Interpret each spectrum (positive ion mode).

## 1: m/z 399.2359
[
  399.236 [100%] precursor
  390.348 [1%]
  382.229 [1%]
  381.225 [15%] C19H34NaO6+ (H2O lost)
  363.214 [3%]
  358.037 [1%]
  357.090 [4%]
  342.198 [1%]
  341.194 [9%] C16H30NaO6+ (C3H6O lost)
  337.235 [4%] C18H34NaO4+ (CH2O3 lost)
  325.199 [1%] C16H30NaO5+ (C3H6O2 lost)
  324.187 [2%]
  323.183 [21%] C16H28NaO5+ (C3H8O2 lost)
  314.048 [2%]
  304.097 [1%]
  279.194 [2%] C15H28NaO3+
  268.238 [1%]
  267.120 [1%] C12H20NaO5+
  261.182 [1%] C15H26NaO2+
  239.126 [4%] C11H20NaO4+
  209.079 [1%] C9H14NaO4+
  193.084 [1%]
  165.089 [1%]
  123.042 [1%] C5H8NaO2+
  111.080 [1%]
  109.101 [1%]
  109.065 [1%]
  101.060 [1%]
]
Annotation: C19H36NaO7+; most likely C19H36O7 as [M+Na]+. No structure assigned. Elutes at 4.4 min.

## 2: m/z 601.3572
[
  601.356 [21%] precursor
  402.243 [7%]
  401.240 [78%] C18H33N4O6+
  390.347 [3%]
  383.229 [2%]
  342.291 [3%]
  301.138 [4%]
  301.118 [3%]
  283.129 [13%] C13H19N2O5+
  219.134 [2%] C9H19N2O4+
  202.127 [5%]
  201.123 [100%] C9H17N2O3+
  187.107 [2%]
  183.113 [10%] C9H15N2O2+
  166.086 [9%] C9H12NO2+
  165.102 [7%] C9H13N2O+
  154.086 [5%] C8H12NO2+
  138.092 [3%] C8H12NO+
  113.060 [2%]
  102.091 [3%] C5H12NO+
  100.039 [4%] C4H6NO2+
]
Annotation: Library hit: deferrioxamine E; C27H48N6O9; [M+H]+; O=C1CCC(=O)N(O)CCCCCNC(=O)CCC(=O)N(O)CCCCCNC(=O)CCC(=O)N(O)CCCCCN1. Elutes at 4.5 min.

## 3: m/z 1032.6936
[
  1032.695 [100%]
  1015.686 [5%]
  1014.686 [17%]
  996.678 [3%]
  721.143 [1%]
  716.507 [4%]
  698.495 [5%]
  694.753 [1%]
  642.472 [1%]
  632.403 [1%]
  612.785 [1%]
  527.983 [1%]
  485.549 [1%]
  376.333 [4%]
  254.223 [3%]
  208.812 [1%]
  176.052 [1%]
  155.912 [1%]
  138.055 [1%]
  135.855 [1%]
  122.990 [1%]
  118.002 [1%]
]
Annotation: Not annotated. Elutes at 4.5 min.

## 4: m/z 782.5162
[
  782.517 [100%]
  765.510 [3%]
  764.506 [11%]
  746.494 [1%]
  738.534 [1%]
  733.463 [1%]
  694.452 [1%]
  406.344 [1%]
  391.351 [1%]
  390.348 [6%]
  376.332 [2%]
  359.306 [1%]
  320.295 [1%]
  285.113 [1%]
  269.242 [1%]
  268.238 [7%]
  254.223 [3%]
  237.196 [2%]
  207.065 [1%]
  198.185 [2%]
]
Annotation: Not annotated. Elutes at 4.6 min.

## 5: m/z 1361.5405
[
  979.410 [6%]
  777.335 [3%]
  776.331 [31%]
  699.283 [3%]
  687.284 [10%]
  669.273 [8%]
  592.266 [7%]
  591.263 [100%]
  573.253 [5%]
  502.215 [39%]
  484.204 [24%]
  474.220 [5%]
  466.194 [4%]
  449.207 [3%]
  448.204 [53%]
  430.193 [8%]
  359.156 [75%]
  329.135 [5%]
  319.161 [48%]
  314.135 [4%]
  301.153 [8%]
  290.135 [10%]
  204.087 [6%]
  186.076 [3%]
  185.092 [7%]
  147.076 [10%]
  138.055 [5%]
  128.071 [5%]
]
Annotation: No confident match or formula. Elutes at 4.7 min.

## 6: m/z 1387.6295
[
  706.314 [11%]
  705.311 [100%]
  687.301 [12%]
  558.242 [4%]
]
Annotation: No annotation. Elutes at 4.8 min.

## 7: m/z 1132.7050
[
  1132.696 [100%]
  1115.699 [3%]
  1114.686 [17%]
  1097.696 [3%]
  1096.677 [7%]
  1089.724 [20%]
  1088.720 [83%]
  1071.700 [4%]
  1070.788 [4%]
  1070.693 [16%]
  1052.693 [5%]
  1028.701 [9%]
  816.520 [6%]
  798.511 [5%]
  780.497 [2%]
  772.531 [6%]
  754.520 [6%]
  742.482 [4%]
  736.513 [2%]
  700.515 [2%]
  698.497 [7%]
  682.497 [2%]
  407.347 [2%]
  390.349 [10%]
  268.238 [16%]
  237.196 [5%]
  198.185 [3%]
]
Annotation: No confident match or formula. Elutes at 4.8 min.

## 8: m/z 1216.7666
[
  1216.767 [100%] precursor
  1199.754 [6%]
  1198.757 [28%] C62H108N3O19+ (H2O lost)
  1197.745 [2%]
  1180.744 [13%] C62H106N3O18+ (2 H2O lost)
  1179.734 [2%]
  1173.781 [16%]
  1172.776 [78%] C61H110N3O18+ (CO2 lost)
  1171.765 [10%]
  1162.738 [7%] C62H104N3O17+ (3 H2O lost)
  1155.770 [9%]
  1154.766 [30%] C61H108N3O17+ (CH2O3 lost)
  1153.754 [4%]
  1136.760 [12%] C61H106N3O16+ (CH4O4 lost)
  1135.739 [2%]
  1130.755 [2%]
  1118.737 [4%]
  1118.706 [4%]
  1112.761 [9%] C61H108O17+•
  1094.746 [2%]
  1082.664 [3%] C57H96NO18+
  775.695 [2%]
  358.325 [2%]
  231.171 [2%]
  213.092 [2%]
  187.108 [2%]
  159.113 [3%]
  122.060 [3%]
]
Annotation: C62H110N3O20+; most likely C62H109N3O20 as [M+H]+. No structure assigned. Elutes at 5.1 min.
Structure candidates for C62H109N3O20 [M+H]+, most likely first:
  0.46 Malolactomycin C, CNC(=N)NCCCCCC=C(C)CC(C)C1OC(=O)C(C)C(O)C(C)=CCC(O)C(C)C(O)CC(O)C(C)C(O)CCC(C)C(O)CC2(O)OC(CC(OC(=O)CC(=O)O)CC(O)CC(O)CC(O)C(C)C(O)C=CC=CC1C)CC(O)C2O
  0.04 CNC(=N)NCCCCCC=C(C)CC(C)C1OC(=O)C(C)C(O)C(C)=CCC(O)C(C)C(O)CC(O)C(C)C(O)CCC(C)C(O)CC2(O)OC(CC(O)CC(OC(=O)CC(=O)O)CC(O)CC(O)C(C)C(O)C=CC=CC1C)CC(O)C2O (in silico)
  0.50 not listed

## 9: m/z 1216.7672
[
  1216.766 [100%] precursor
  1199.755 [7%]
  1198.756 [31%] C62H108N3O19+ (H2O lost)
  1197.745 [8%]
  1184.740 [3%]
  1181.751 [2%]
  1180.746 [12%] C62H106N3O18+ (2 H2O lost)
  1179.739 [3%]
  1173.780 [19%]
  1172.777 [86%] C61H110N3O18+ (CO2 lost)
  1171.769 [22%] C61H109N3O18+•
  1162.736 [6%] C62H104N3O17+ (3 H2O lost)
  1155.771 [7%]
  1154.766 [34%] C61H108N3O17+ (CH2O3 lost)
  1153.757 [9%]
  1136.757 [12%] C61H106N3O16+ (CH4O4 lost)
  1135.745 [4%] C58H107N2O19+ (C4H3NO lost)
  1118.755 [5%]
  1112.757 [7%] C59H106N3O16+
  1111.755 [2%]
  1094.749 [3%]
  790.599 [2%]
  320.128 [2%]
  302.118 [3%]
  104.053 [2%]
]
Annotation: C62H110N3O20+; most likely C62H109N3O20 as [M+H]+. No structure assigned. Elutes at 5.3 min.
Structure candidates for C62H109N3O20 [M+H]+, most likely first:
  0.46 Malolactomycin C, CNC(=N)NCCCCCC=C(C)CC(C)C1OC(=O)C(C)C(O)C(C)=CCC(O)C(C)C(O)CC(O)C(C)C(O)CCC(C)C(O)CC2(O)OC(CC(OC(=O)CC(=O)O)CC(O)CC(O)CC(O)C(C)C(O)C=CC=CC1C)CC(O)C2O
  0.04 CNC(=N)NCCCCCC=C(C)CC(C)C1OC(=O)C(C)C(O)C(C)=CCC(O)C(C)C(O)CC(O)C(C)C(O)CCC(C)C(O)CC2(O)OC(CC(O)CC(OC(=O)CC(=O)O)CC(O)CC(O)C(C)C(O)C=CC=CC1C)CC(O)C2O (in silico)
  0.50 not listed

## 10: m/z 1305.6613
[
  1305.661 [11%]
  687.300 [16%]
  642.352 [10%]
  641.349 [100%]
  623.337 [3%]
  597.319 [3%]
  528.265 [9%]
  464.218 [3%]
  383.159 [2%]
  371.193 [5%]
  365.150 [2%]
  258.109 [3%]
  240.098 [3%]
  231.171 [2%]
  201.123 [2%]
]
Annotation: Unassigned. Elutes at 5.3 min.

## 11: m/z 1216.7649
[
  1216.767 [100%] precursor
  1199.760 [5%]
  1198.755 [19%] C62H108N3O19+ (H2O lost)
  1197.745 [4%]
  1180.743 [6%]
  1179.735 [2%]
  1173.781 [18%]
  1172.777 [80%] C61H110N3O18+ (CO2 lost)
  1171.767 [12%]
  1162.733 [3%]
  1155.769 [5%]
  1154.766 [23%] C61H108N3O17+ (CH2O3 lost)
  1153.754 [4%]
  1136.755 [5%] C61H106N3O16+ (CH4O4 lost)
  1130.766 [2%]
  1118.752 [2%]
  1112.757 [8%] C59H106N3O16+
  1094.748 [2%]
  358.322 [2%]
]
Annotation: C62H110N3O20+; most likely C62H109N3O20 as [M+H]+. No structure assigned. Elutes at 5.4 min.
Structure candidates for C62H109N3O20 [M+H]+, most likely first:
  0.46 Malolactomycin C, CNC(=N)NCCCCCC=C(C)CC(C)C1OC(=O)C(C)C(O)C(C)=CCC(O)C(C)C(O)CC(O)C(C)C(O)CCC(C)C(O)CC2(O)OC(CC(OC(=O)CC(=O)O)CC(O)CC(O)CC(O)C(C)C(O)C=CC=CC1C)CC(O)C2O
  0.04 CNC(=N)NCCCCCC=C(C)CC(C)C1OC(=O)C(C)C(O)C(C)=CCC(O)C(C)C(O)CC(O)C(C)C(O)CCC(C)C(O)CC2(O)OC(CC(O)CC(OC(=O)CC(=O)O)CC(O)CC(O)C(C)C(O)C=CC=CC1C)CC(O)C2O (in silico)
  0.50 not listed

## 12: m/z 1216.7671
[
  1216.768 [100%] precursor
  1199.760 [5%]
  1198.757 [19%] C62H108N3O19+ (H2O lost)
  1180.746 [5%] C62H106N3O18+ (2 H2O lost)
  1173.781 [25%]
  1172.778 [87%] C61H110N3O18+ (CO2 lost)
  1171.770 [3%]
  1155.771 [7%]
  1154.767 [25%] C61H108N3O17+ (CH2O3 lost)
  1136.757 [7%] C61H106N3O16+ (CH4O4 lost)
  1113.761 [3%]
  1112.756 [9%] C59H106N3O16+
  1094.748 [2%]
  358.322 [2%]
]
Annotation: C62H110N3O20+; most likely C62H109N3O20 as [M+H]+. No structure assigned. Elutes at 5.5 min.
Structure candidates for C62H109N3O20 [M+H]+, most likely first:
  0.46 Malolactomycin C, CNC(=N)NCCCCCC=C(C)CC(C)C1OC(=O)C(C)C(O)C(C)=CCC(O)C(C)C(O)CC(O)C(C)C(O)CCC(C)C(O)CC2(O)OC(CC(OC(=O)CC(=O)O)CC(O)CC(O)CC(O)C(C)C(O)C=CC=CC1C)CC(O)C2O
  0.04 CNC(=N)NCCCCCC=C(C)CC(C)C1OC(=O)C(C)C(O)C(C)=CCC(O)C(C)C(O)CC(O)C(C)C(O)CCC(C)C(O)CC2(O)OC(CC(O)CC(OC(=O)CC(=O)O)CC(O)CC(O)C(C)C(O)C=CC=CC1C)CC(O)C2O (in silico)
  0.50 not listed

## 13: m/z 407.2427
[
  371.222 [5%] C23H31O4+ (2 H2O lost)
  241.159 [3%]
  221.117 [8%] C13H17O3+
  209.081 [8%] C11H13O4+
  207.102 [6%] C12H15O3+
  203.107 [5%] C13H15O2+
  193.122 [3%]
  191.070 [7%] C11H11O3+
  175.112 [4%]
  173.133 [3%]
  167.070 [15%] C9H11O3+
  165.091 [4%] C10H13O2+
  161.096 [4%]
  152.115 [6%]
  151.112 [100%] C10H15O+
  133.101 [5%] C10H13+
  125.060 [8%] C7H9O2+
  123.117 [28%] C9H15+
  123.081 [6%] C8H11O+
  121.101 [4%]
  121.065 [11%] C8H9O+
  121.028 [3%]
  119.086 [3%]
  115.039 [80%] C5H7O3+
  113.060 [3%]
  109.101 [11%] C8H13+
  109.065 [10%] C7H9O+
  107.086 [6%] C8H11+
]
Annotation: C23H35O6+; most likely C23H34O6 as [M+H]+. No structure assigned. Elutes at 5.5 min.

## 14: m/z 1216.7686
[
  1216.769 [100%] precursor
  1199.762 [5%]
  1198.758 [20%] C62H108N3O19+ (H2O lost)
  1181.748 [2%]
  1180.747 [9%] C62H106N3O18+ (2 H2O lost)
  1173.782 [20%]
  1172.779 [78%] C61H110N3O18+ (CO2 lost)
  1171.801 [8%]
  1162.737 [2%]
  1155.771 [6%]
  1154.768 [25%] C61H108N3O17+ (CH2O3 lost)
  1137.760 [2%]
  1136.759 [8%] C61H106N3O16+ (CH4O4 lost)
  1130.767 [2%]
  1118.752 [2%]
  1113.760 [2%]
  1112.758 [9%] C59H106N3O16+
  1094.748 [2%]
  358.322 [3%]
]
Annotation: C62H110N3O20+; most likely C62H109N3O20 as [M+H]+. No structure assigned. Elutes at 5.6 min.
Structure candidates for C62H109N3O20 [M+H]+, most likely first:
  0.46 Malolactomycin C, CNC(=N)NCCCCCC=C(C)CC(C)C1OC(=O)C(C)C(O)C(C)=CCC(O)C(C)C(O)CC(O)C(C)C(O)CCC(C)C(O)CC2(O)OC(CC(OC(=O)CC(=O)O)CC(O)CC(O)CC(O)C(C)C(O)C=CC=CC1C)CC(O)C2O
  0.04 CNC(=N)NCCCCCC=C(C)CC(C)C1OC(=O)C(C)C(O)C(C)=CCC(O)C(C)C(O)CC(O)C(C)C(O)CCC(C)C(O)CC2(O)OC(CC(O)CC(OC(=O)CC(=O)O)CC(O)CC(O)C(C)C(O)C=CC=CC1C)CC(O)C2O (in silico)
  0.50 not listed

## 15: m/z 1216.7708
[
  1216.772 [100%] precursor
  1199.760 [5%]
  1198.760 [20%] C62H108N3O19+ (H2O lost)
  1197.781 [5%]
  1181.751 [2%]
  1180.752 [8%]
  1179.773 [3%]
  1173.783 [21%]
  1172.782 [83%] C61H110N3O18+ (CO2 lost)
  1171.802 [29%]
  1162.748 [3%]
  1161.758 [3%]
  1155.772 [6%]
  1154.770 [23%] C61H108N3O17+ (CH2O3 lost)
  1153.791 [6%]
  1137.765 [2%]
  1136.760 [8%] C61H106N3O16+ (CH4O4 lost)
  1135.781 [3%]
  1118.783 [2%]
  1117.776 [2%]
  1113.765 [2%]
  1112.761 [7%] C59H106N3O16+
  1111.781 [4%]
  358.322 [3%]
  341.295 [2%]
]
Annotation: C62H110N3O20+; most likely C62H109N3O20 as [M+H]+. No structure assigned. Elutes at 5.6 min.
Structure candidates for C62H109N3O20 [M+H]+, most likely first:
  0.46 Malolactomycin C, CNC(=N)NCCCCCC=C(C)CC(C)C1OC(=O)C(C)C(O)C(C)=CCC(O)C(C)C(O)CC(O)C(C)C(O)CCC(C)C(O)CC2(O)OC(CC(OC(=O)CC(=O)O)CC(O)CC(O)CC(O)C(C)C(O)C=CC=CC1C)CC(O)C2O
  0.04 CNC(=N)NCCCCCC=C(C)CC(C)C1OC(=O)C(C)C(O)C(C)=CCC(O)C(C)C(O)CC(O)C(C)C(O)CCC(C)C(O)CC2(O)OC(CC(O)CC(OC(=O)CC(=O)O)CC(O)CC(O)C(C)C(O)C=CC=CC1C)CC(O)C2O (in silico)
  0.50 not listed

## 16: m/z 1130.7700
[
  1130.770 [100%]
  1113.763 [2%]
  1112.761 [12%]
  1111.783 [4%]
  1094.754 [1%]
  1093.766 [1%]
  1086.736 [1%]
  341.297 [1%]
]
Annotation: No confident match or formula. Elutes at 5.7 min.

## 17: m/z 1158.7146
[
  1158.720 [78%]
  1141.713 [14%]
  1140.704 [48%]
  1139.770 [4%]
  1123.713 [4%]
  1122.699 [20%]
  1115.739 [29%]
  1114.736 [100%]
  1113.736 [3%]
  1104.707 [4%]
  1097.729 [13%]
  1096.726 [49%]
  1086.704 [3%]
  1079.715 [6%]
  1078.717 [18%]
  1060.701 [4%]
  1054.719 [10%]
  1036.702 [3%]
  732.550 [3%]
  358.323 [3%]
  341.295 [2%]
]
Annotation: No annotation. Elutes at 5.7 min.

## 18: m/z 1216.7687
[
  1216.769 [100%] precursor
  1199.762 [8%]
  1198.758 [29%] C62H108N3O19+ (H2O lost)
  1181.749 [3%]
  1180.748 [10%] C62H106N3O18+ (2 H2O lost)
  1173.782 [23%]
  1172.779 [86%] C61H110N3O18+ (CO2 lost)
  1171.802 [8%]
  1155.771 [8%]
  1154.768 [31%] C61H108N3O17+ (CH2O3 lost)
  1153.789 [2%]
  1137.763 [2%]
  1136.758 [10%] C61H106N3O16+ (CH4O4 lost)
  1113.765 [2%]
  1112.757 [8%] C59H106N3O16+
  341.296 [2%]
]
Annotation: C62H110N3O20+; most likely C62H109N3O20 as [M+H]+. No structure assigned. Elutes at 5.7 min.
Structure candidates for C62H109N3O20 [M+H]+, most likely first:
  0.46 Malolactomycin C, CNC(=N)NCCCCCC=C(C)CC(C)C1OC(=O)C(C)C(O)C(C)=CCC(O)C(C)C(O)CC(O)C(C)C(O)CCC(C)C(O)CC2(O)OC(CC(OC(=O)CC(=O)O)CC(O)CC(O)CC(O)C(C)C(O)C=CC=CC1C)CC(O)C2O
  0.04 CNC(=N)NCCCCCC=C(C)CC(C)C1OC(=O)C(C)C(O)C(C)=CCC(O)C(C)C(O)CC(O)C(C)C(O)CCC(C)C(O)CC2(O)OC(CC(O)CC(OC(=O)CC(=O)O)CC(O)CC(O)C(C)C(O)C=CC=CC1C)CC(O)C2O (in silico)
  0.50 not listed

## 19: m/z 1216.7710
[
  1216.770 [100%] precursor
  1199.762 [6%]
  1198.759 [23%] C62H108N3O19+ (H2O lost)
  1197.780 [4%]
  1181.748 [2%]
  1180.748 [7%] C62H106N3O18+ (2 H2O lost)
  1173.782 [23%]
  1172.780 [86%] C61H110N3O18+ (CO2 lost)
  1171.802 [19%]
  1155.771 [6%]
  1154.769 [26%] C61H108N3O17+ (CH2O3 lost)
  1153.792 [5%]
  1136.766 [6%]
  1135.779 [2%]
  1119.689 [5%]
  1118.685 [13%] C57H100NO20+ (C5H10N2 lost)
  1113.761 [2%]
  1112.759 [9%] C59H106N3O16+
  1111.781 [2%]
  1100.676 [4%]
  1083.667 [2%]
  1082.667 [5%]
  560.354 [3%]
  358.322 [2%]
]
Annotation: C62H110N3O20+; most likely C62H109N3O20 as [M+H]+. No structure assigned. Elutes at 5.8 min.
Structure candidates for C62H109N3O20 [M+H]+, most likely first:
  0.46 Malolactomycin C, CNC(=N)NCCCCCC=C(C)CC(C)C1OC(=O)C(C)C(O)C(C)=CCC(O)C(C)C(O)CC(O)C(C)C(O)CCC(C)C(O)CC2(O)OC(CC(OC(=O)CC(=O)O)CC(O)CC(O)CC(O)C(C)C(O)C=CC=CC1C)CC(O)C2O
  0.04 CNC(=N)NCCCCCC=C(C)CC(C)C1OC(=O)C(C)C(O)C(C)=CCC(O)C(C)C(O)CC(O)C(C)C(O)CCC(C)C(O)CC2(O)OC(CC(O)CC(OC(=O)CC(=O)O)CC(O)CC(O)C(C)C(O)C=CC=CC1C)CC(O)C2O (in silico)
  0.50 not listed

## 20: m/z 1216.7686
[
  1216.769 [100%] precursor
  1199.760 [6%]
  1198.757 [26%] C62H108N3O19+ (H2O lost)
  1197.754 [9%] C62H107N3O19+•
  1180.746 [8%] C62H106N3O18+ (2 H2O lost)
  1179.741 [4%]
  1173.782 [18%]
  1172.779 [84%] C61H110N3O18+ (CO2 lost)
  1171.788 [25%]
  1155.772 [5%]
  1154.767 [28%] C61H108N3O17+ (CH2O3 lost)
  1153.763 [9%] C61H107N3O17+•
  1136.758 [8%] C61H106N3O16+ (CH4O4 lost)
  1135.752 [4%]
  1130.766 [2%]
  1119.688 [2%]
  1118.682 [7%] C57H100NO20+ (C5H10N2 lost)
  1112.757 [7%] C59H106N3O16+
  1111.769 [3%]
  1100.673 [2%]
  1094.747 [2%]
  1082.667 [3%]
  560.354 [2%]
  341.295 [2%]
]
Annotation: C62H110N3O20+; most likely C62H109N3O20 as [M+H]+. No structure assigned. Elutes at 5.9 min.
Structure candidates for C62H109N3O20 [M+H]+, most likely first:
  0.46 Malolactomycin C, CNC(=N)NCCCCCC=C(C)CC(C)C1OC(=O)C(C)C(O)C(C)=CCC(O)C(C)C(O)CC(O)C(C)C(O)CCC(C)C(O)CC2(O)OC(CC(OC(=O)CC(=O)O)CC(O)CC(O)CC(O)C(C)C(O)C=CC=CC1C)CC(O)C2O
  0.04 CNC(=N)NCCCCCC=C(C)CC(C)C1OC(=O)C(C)C(O)C(C)=CCC(O)C(C)C(O)CC(O)C(C)C(O)CCC(C)C(O)CC2(O)OC(CC(O)CC(OC(=O)CC(=O)O)CC(O)CC(O)C(C)C(O)C=CC=CC1C)CC(O)C2O (in silico)
  0.50 not listed

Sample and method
Source: Streptomyces sp.
Instrument: Q Exactive
Extract: methanol
Method: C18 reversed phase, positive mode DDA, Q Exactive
Time: 14 days
Medium: ISP-2 agar
Material: culture extract
Project: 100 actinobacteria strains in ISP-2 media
